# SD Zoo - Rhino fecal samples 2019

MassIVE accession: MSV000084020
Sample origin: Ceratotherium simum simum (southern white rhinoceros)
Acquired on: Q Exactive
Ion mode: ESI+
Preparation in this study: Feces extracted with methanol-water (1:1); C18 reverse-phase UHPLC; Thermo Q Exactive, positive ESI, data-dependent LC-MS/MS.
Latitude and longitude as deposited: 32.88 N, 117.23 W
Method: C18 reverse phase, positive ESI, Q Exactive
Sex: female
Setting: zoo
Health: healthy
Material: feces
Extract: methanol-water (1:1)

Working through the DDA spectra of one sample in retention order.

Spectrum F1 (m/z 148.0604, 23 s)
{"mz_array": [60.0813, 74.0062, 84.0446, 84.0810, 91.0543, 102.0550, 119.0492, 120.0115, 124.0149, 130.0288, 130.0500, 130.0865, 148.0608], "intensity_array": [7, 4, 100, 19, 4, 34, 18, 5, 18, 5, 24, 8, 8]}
Best structure, with high confidence: glutamic acid, NC(CCC(=O)O)C(=O)O (C5H9NO4, [M+H]+). Estimated probability 0.95.
Ranked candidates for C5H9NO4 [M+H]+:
- glutamic acid, NC(CCC(=O)O)C(=O)O: 0.95
- none of these: 0.05
Peak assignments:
- 148.0608 precursor
- 130.0500 C5H8NO3+
- 102.0550 C4H8NO2+
- 84.0446 C4H6NO+
- 60.0813 C3H10N+

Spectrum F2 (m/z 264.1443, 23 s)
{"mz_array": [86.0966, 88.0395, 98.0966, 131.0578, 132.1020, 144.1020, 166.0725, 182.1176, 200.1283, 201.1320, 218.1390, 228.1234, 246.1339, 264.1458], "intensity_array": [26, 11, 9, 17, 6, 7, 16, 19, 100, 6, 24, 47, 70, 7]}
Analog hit: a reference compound | CC(C)CC(NC(C=O)C(O)C(O)C(O)CO)C(=O)O | [M+H]+ | delta -30.0106 | -CH2O. That gives C11H21NO6 ([M+H]+). The link is tentative.
Peak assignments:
- 264.1458 precursor
- 246.1339 C11H20NO5+
- 228.1234 C11H18NO4+
- 218.1390 C10H20NO4+
- 200.1283 C10H18NO3+
- 182.1176 C10H16NO2+
- 144.1020 C7H14NO2+
- 132.1020 C6H14NO2+
- 98.0966 C6H12N+
- 88.0395 C3H6NO2+
- 86.0966 C5H12N+

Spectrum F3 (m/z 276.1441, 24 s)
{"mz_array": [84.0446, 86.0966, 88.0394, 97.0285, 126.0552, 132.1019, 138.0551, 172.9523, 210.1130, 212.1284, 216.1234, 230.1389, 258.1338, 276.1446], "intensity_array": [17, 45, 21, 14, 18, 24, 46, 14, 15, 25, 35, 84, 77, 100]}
Ion formula C12H22NO6+; adduct and structure open. Estimated probability 1.00.
Ranked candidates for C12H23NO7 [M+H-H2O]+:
- CC(C)CC(NC(C=O)C(O)C(O)C(O)CO)C(=O)O: 0.25
- CC(C)CC(NCC(=O)C(O)C(O)C(O)CO)C(=O)O: 0.06
- none of these: 0.69
Peak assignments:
- 276.1446 precursor
- 258.1338 C12H20NO5+
- 230.1389 C11H20NO4+
- 216.1234 C10H18NO4+
- 212.1284 C11H18NO3+
- 210.1130 C11H16NO3+
- 138.0551 C7H8NO2+
- 132.1019 C6H14NO2+
- 126.0552 C6H8NO2+
- 97.0285 C5H5O2+
- 88.0394 C3H6NO2+
- 86.0966 C5H12N+
- 84.0446 C4H6NO+

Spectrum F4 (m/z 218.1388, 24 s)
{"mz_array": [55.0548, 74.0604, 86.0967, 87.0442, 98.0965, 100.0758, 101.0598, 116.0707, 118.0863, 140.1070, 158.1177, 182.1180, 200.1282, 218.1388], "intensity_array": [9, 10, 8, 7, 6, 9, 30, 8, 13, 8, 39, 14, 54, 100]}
Ion formula C10H20NO4+; adduct and structure open. Estimated probability 1.00.
Peak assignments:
- 218.1388 precursor
- 200.1282 C10H18NO3+
- 182.1180 C10H16NO2+
- 158.1177 C8H16NO2+
- 140.1070 C8H14NO+
- 118.0863 C5H12NO2+
- 116.0707 C5H10NO2+
- 101.0598 C5H9O2+
- 100.0758 C5H10NO+
- 98.0965 C6H12N+
- 87.0442 C4H7O2+
- 86.0967 C5H12N+
- 74.0604 C3H8NO+
- 55.0548 C4H7+

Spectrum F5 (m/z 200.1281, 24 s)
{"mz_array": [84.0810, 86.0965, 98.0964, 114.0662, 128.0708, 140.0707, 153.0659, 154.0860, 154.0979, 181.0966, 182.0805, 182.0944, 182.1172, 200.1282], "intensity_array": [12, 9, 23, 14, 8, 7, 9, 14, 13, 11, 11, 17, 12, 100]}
Ion formula C10H18NO3+; adduct and structure open. Estimated probability 0.99.
Peak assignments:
- 200.1282 precursor
- 182.1172 C10H16NO2+
- 182.0944 C10H14O3+•
- 154.0860 C8H12NO2+
- 140.0707 C7H10NO2+
- 128.0708 C6H10NO2+
- 98.0964 C6H12N+
- 86.0965 C5H12N+
- 84.0810 C5H10N+

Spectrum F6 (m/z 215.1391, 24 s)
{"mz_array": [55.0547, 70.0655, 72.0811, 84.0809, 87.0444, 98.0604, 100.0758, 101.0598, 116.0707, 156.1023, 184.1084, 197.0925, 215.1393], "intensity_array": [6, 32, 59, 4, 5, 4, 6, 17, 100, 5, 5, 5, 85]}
[M+H]+ of C10H18N2O3. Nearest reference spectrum Valylproline, CC(C)C(N)C(=O)N1CCCC1C(=O)O; the fit is partial, so an isomer is as likely.
Peak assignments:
- 215.1393 precursor
- 116.0707 C5H10NO2+
- 84.0809 C5H10N+
- 72.0811 C4H10N+
- 70.0655 C4H8N+
- 55.0547 C4H7+

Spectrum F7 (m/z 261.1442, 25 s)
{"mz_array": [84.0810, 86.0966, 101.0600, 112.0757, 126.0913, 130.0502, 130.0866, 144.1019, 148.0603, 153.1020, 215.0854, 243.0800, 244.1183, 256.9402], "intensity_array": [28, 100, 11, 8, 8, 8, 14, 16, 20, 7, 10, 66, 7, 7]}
C11H21N2O5+; most likely C11H20N2O5 as [M+H]+. No structure assigned. Class: Carboxylic acids and derivatives. Estimated probability 0.94.
Ranked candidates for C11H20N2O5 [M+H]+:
- Leu-Glu, CC(C)CC(N)C(=O)NC(CCC(=O)O)C(=O)O: 0.11
- Isoleucylglutamate, CCC(C)C(N)C(=O)NC(CCC(=O)O)C(=O)O: 0.05
- none of these: 0.84
Peak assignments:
- 244.1183 C11H18NO5+
- 153.1020 C8H13N2O+
- 148.0603 C5H10NO4+
- 144.1019 C7H14NO2+
- 130.0866 C6H12NO2+
- 130.0502 C5H8NO3+
- 126.0913 C7H12NO+
- 112.0757 C6H10NO+
- 101.0600 C5H9O2+
- 86.0966 C5H12N+
- 84.0810 C5H10N+

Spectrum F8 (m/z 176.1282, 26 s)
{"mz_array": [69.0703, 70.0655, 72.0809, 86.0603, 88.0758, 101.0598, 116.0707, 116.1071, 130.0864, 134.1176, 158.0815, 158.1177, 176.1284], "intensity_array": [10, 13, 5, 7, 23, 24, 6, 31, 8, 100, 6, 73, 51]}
C8H18NO3+; most likely C8H17NO3 as [M+H]+. No structure assigned. Estimated probability 0.98.
Ranked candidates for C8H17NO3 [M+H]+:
- N,N-bis(3-hydroxypropyl)acetamide, CC(=O)N(CCCO)CCCO: 0.32
- none of these: 0.68
Peak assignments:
- 176.1284 precursor
- 158.1177 C8H16NO2+
- 134.1176 C6H16NO2+
- 130.0864 C6H12NO2+
- 116.1071 C6H14NO+
- 116.0707 C5H10NO2+
- 101.0598 C5H9O2+
- 88.0758 C4H10NO+
- 86.0603 C4H8NO+
- 72.0809 C4H10N+
- 70.0655 C4H8N+
- 69.0703 C5H9+

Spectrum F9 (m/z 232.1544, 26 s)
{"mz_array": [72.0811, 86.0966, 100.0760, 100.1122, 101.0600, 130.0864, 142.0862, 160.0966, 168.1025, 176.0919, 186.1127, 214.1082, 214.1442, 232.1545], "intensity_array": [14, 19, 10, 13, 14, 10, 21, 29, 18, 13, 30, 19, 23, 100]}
Ion formula C11H22NO4+; adduct and structure open. Estimated probability 0.99.
Peak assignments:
- 232.1545 precursor
- 214.1442 C11H20NO3+
- 186.1127 C9H16NO3+
- 176.0919 C7H14NO4+
- 168.1025 C9H14NO2+
- 160.0966 C7H14NO3+
- 142.0862 C7H12NO2+
- 130.0864 C6H12NO2+
- 101.0600 C5H9O2+
- 100.1122 C6H14N+
- 100.0760 C5H10NO+
- 86.0966 C5H12N+
- 72.0811 C4H10N+

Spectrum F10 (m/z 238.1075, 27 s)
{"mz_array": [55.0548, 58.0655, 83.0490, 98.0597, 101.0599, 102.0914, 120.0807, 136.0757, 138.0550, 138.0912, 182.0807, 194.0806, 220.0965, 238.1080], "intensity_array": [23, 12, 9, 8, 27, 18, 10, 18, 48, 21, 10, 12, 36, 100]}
C12H16NO4+; most likely C12H15NO4 as [M+H]+. No structure assigned. Estimated probability 0.71.
Ranked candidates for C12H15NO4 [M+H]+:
- N-(1,3-benzodioxol-5-yl)-4-hydroxypentanamide, CC(O)CCC(=O)Nc1ccc2c(c1)OCO2: 0.07
- N-(1,3-benzodioxol-5-yl)-5-hydroxypentanamide, O=C(CCCCO)Nc1ccc2c(c1)OCO2: 0.04
- CC1OC(=O)Cn2c(C=O)ccc2C(O)C1C: 0.03
- none of these: 0.86
Peak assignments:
- 238.1080 precursor
- 220.0965 C12H14NO3+
- 194.0806 C10H12NO3+
- 182.0807 C9H12NO3+
- 138.0912 C8H12NO+
- 138.0550 C7H8NO2+
- 136.0757 C8H10NO+
- 120.0807 C8H10N+
- 102.0914 C5H12NO+
- 101.0599 C5H9O2+
- 98.0597 C5H8NO+
- 83.0490 C5H7O+
- 58.0655 C3H8N+
- 55.0548 C4H7+

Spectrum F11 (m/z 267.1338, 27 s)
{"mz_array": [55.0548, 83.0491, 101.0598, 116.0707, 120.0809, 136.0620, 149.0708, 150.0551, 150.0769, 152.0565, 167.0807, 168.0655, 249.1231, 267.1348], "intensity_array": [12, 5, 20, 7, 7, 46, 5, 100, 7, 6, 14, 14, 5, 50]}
Ion formula C13H19N2O4+; adduct and structure open. This ion alone may not settle the call. Estimated probability 0.95.
Peak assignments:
- 267.1348 precursor
- 249.1231 C13H17N2O3+
- 168.0655 C8H10NO3+
- 167.0807 C8H11N2O2+
- 150.0769 C5H12NO4+
- 150.0551 C8H8NO2+
- 149.0708 C8H9N2O+
- 120.0809 C8H10N+
- 116.0707 C5H10NO2+
- 101.0598 C5H9O2+
- 83.0491 C5H7O+
- 55.0548 C4H7+

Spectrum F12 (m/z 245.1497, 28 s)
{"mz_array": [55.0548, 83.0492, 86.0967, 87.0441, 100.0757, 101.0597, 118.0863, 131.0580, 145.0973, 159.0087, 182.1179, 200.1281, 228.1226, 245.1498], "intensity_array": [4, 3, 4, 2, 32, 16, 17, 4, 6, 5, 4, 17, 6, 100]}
Ion formula C11H21N2O4+; adduct and structure open. Estimated probability 1.00.
Peak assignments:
- 245.1498 precursor
- 228.1226 C11H18NO4+
- 200.1281 C10H18NO3+
- 182.1179 C10H16NO2+
- 145.0973 C6H13N2O2+
- 118.0863 C5H12NO2+
- 101.0597 C5H9O2+
- 100.0757 C5H10NO+
- 87.0441 C4H7O2+
- 86.0967 C5H12N+
- 83.0492 C5H7O+
- 55.0548 C4H7+

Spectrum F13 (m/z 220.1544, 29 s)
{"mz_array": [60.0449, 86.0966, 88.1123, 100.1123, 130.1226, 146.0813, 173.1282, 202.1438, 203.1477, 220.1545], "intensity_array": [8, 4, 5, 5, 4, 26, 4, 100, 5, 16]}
C10H22NO4+; most likely C10H21NO4 as [M+H]+. No structure assigned. Estimated probability 0.97.
Peak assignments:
- 220.1545 precursor
- 202.1438 C10H20NO3+
- 146.0813 C6H12NO3+
- 130.1226 C7H16NO+
- 100.1123 C6H14N+
- 88.1123 C5H14N+
- 86.0966 C5H12N+
- 60.0449 C2H6NO+

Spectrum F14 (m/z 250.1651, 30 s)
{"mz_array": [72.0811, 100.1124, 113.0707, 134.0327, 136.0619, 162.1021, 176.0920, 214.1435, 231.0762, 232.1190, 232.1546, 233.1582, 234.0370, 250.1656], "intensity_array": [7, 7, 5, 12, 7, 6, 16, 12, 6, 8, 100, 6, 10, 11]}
C11H24NO5+; most likely C11H23NO5 as [M+H]+. No structure assigned. Estimated probability 0.93.
Peak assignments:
- 250.1656 precursor
- 232.1546 C11H22NO4+
- 214.1435 C11H20NO3+
- 176.0920 C7H14NO4+
- 100.1124 C6H14N+
- 72.0811 C4H10N+

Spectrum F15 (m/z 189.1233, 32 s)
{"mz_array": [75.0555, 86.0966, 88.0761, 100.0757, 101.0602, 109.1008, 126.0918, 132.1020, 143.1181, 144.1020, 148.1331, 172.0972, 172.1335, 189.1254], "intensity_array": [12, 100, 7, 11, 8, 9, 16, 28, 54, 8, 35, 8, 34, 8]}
C8H17N2O3+; most likely C8H16N2O3 as [M+H]+. No structure assigned. Estimated probability 0.95.
Ranked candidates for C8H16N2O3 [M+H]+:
- Gly-Ile, CCC(C)C(NC(=O)CN)C(=O)O: 0.17
- Gly-Leu, CC(C)CC(NC(=O)CN)C(=O)O: 0.09
- none of these: 0.74
Peak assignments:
- 189.1254 precursor
- 172.0972 C8H14NO3+
- 144.1020 C7H14NO2+
- 143.1181 C7H15N2O+
- 132.1020 C6H14NO2+
- 126.0918 C7H12NO+
- 101.0602 C5H9O2+
- 100.0757 C5H10NO+
- 88.0761 C4H10NO+
- 86.0966 C5H12N+
- 75.0555 C2H7N2O+

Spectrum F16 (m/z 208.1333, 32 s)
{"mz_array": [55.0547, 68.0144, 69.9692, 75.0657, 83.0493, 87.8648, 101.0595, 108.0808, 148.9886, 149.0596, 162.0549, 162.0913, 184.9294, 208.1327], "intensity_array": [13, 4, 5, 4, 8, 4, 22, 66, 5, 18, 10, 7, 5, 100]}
Ion formula C12H18NO2+; adduct and structure open. Estimated probability 1.00.
Peak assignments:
- 208.1327 precursor
- 162.0913 C10H12NO+
- 149.0596 C9H9O2+
- 108.0808 C7H10N+
- 101.0595 C5H9O2+
- 83.0493 C5H7O+
- 55.0547 C4H7+

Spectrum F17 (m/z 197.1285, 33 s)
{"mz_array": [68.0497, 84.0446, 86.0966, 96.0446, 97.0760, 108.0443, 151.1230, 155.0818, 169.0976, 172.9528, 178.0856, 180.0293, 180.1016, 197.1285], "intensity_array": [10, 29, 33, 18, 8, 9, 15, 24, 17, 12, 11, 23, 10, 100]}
Ion formula C10H17N2O2+; adduct and structure open. Class: Carboxylic acids and derivatives. May be an in-source fragment. Estimated probability 0.99.
Peak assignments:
- 197.1285 precursor
- 180.1016 C10H14NO2+
- 169.0976 C8H13N2O2+
- 155.0818 C7H11N2O2+
- 151.1230 C9H15N2+
- 108.0443 C6H6NO+
- 97.0760 C5H9N2+
- 96.0446 C5H6NO+
- 86.0966 C5H12N+
- 84.0446 C4H6NO+
- 68.0497 C4H6N+

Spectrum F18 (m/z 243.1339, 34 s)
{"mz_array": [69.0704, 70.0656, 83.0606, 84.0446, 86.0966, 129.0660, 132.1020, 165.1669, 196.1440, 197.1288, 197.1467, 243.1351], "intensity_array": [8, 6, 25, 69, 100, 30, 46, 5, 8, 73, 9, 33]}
C11H19N2O4+; most likely C11H18N2O4 as [M+H]+. No structure assigned. Estimated probability 0.81.
Ranked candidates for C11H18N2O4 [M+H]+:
- 3-(5-butan-2-yl-3,6-dioxopiperazin-2-yl)propanoic acid, CCC(C)C1NC(=O)C(CCC(=O)O)NC1=O: 0.07
- PyroglutamylIsoleucine, CCC(C)C(NC(=O)C1CCC(=O)N1)C(=O)O: 0.06
- Pyroglutamylleucine, CC(C)CC(NC(=O)C1CCC(=O)N1)C(=O)O: 0.05
- none of these: 0.82
Peak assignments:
- 243.1351 precursor
- 197.1288 C10H17N2O2+
- 132.1020 C6H14NO2+
- 129.0660 C5H9N2O2+
- 86.0966 C5H12N+
- 84.0446 C4H6NO+
- 83.0606 C4H7N2+
- 70.0656 C4H8N+
- 69.0704 C5H9+

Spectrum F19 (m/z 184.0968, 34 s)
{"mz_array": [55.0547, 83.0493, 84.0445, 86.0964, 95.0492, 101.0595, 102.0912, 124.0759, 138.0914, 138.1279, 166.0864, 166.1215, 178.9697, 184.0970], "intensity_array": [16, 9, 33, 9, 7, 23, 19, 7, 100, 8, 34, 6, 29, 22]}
Ion formula C9H14NO3+; adduct and structure open. Estimated probability 1.00.
Peak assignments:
- 184.0970 precursor
- 166.0864 C9H12NO2+
- 138.0914 C8H12NO+
- 124.0759 C7H10NO+
- 102.0912 C5H12NO+
- 101.0595 C5H9O2+
- 95.0492 C6H7O+
- 86.0964 C5H12N+
- 84.0445 C4H6NO+
- 83.0493 C5H7O+
- 55.0547 C4H7+

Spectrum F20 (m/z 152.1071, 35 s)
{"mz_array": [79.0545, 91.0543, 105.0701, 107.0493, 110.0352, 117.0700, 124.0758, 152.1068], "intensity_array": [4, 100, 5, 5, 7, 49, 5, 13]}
Ion formula C9H14NO+; adduct and structure open. Estimated probability 1.00.
Peak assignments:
- 152.1068 precursor
- 124.0758 C7H10NO+
- 117.0700 C9H9+
- 107.0493 C7H7O+
- 105.0701 C8H9+
- 91.0543 C7H7+
- 79.0545 C6H7+
